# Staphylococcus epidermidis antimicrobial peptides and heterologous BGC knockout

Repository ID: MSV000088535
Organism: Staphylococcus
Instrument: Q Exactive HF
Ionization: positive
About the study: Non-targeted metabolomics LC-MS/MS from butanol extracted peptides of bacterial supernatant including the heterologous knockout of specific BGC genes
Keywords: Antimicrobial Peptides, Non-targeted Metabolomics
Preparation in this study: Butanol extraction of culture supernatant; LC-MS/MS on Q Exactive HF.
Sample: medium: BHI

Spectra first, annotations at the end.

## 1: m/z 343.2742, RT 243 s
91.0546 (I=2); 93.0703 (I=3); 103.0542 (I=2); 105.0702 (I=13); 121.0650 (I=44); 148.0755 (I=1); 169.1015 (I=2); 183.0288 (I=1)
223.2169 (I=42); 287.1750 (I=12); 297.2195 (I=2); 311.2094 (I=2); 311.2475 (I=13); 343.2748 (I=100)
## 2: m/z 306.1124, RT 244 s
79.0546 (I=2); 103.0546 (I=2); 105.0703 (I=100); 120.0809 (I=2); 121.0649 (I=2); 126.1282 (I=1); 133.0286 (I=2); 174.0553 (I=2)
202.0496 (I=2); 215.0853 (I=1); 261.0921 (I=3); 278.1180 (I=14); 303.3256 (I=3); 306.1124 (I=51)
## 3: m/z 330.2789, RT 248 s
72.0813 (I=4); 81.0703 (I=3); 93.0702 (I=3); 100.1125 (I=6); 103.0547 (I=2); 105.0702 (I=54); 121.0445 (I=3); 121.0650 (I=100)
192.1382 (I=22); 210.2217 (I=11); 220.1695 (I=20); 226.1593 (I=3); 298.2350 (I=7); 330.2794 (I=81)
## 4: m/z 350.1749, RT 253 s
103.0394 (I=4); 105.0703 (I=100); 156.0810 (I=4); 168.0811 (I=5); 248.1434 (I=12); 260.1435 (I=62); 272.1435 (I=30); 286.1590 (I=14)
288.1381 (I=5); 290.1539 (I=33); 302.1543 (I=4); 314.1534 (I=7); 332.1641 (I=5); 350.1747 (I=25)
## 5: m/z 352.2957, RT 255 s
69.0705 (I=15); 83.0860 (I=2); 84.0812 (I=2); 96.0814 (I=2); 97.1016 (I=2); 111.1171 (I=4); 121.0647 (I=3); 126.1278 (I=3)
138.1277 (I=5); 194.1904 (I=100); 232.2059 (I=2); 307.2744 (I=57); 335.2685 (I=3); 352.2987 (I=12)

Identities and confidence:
1 (343.2742): Composition C22H35N2O+; not identified further. Estimated probability 0.99.
Peaks:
  343.2748 C22H35N2O+ precursor
  223.2169 C14H27N2+ loss of C8H8O
  169.1015 C13H13+ loss of C9H22N2O
  121.0650 C8H9O+
  105.0702 C8H9+
  93.0703 C7H9+
  91.0546 C7H7+
2 (306.1124): Composition C19H16NO3+; not identified further.
Peaks:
  306.1124 C19H16NO3+ precursor
  278.1180 C18H16NO2+ loss of CO
  105.0703 C8H9+
3 (330.2789): Composition C22H36NO+; not identified further. Estimated probability 0.93.
Peaks:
  330.2794 C22H36NO+ precursor
  220.1695 C14H22NO+ loss of C8H14
  210.2217 C14H28N+ loss of C8H8O
  192.1382 C12H18NO+ loss of C10H18
  121.0650 C8H9O+
  105.0702 C8H9+
  100.1125 C6H14N+
4 (350.1749): Composition C22H24NO3+; not identified further.
Peaks:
  350.1747 C22H24NO3+ precursor
  290.1539 C20H20NO+ loss of C2H4O2
  288.1381 C20H18NO+ loss of C2H6O2
  286.1590 C21H20N+ loss of CH2O2 + H2O
  272.1435 C20H18N+ loss of C2H6O3
  260.1435 C19H18N+ loss of C3H6O3
  248.1434 C18H18N+ loss of C4H6O3
  168.0811 C12H10N+ loss of C10H14O3
  156.0810 C11H10N+ loss of C11H14O3
  105.0703 C8H9+
5 (352.2957): Composition C20H38N3O2+; not identified further. Likely class: Carboxylic acids and derivatives. Estimated probability 0.99.
Peaks:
  352.2987 C20H38N3O2+ precursor
  307.2744 C19H35N2O+ loss of CH3NO
  194.1904 C13H24N+ loss of C7H14N2O2
  138.1277 C9H16N+
  69.0705 C5H9+
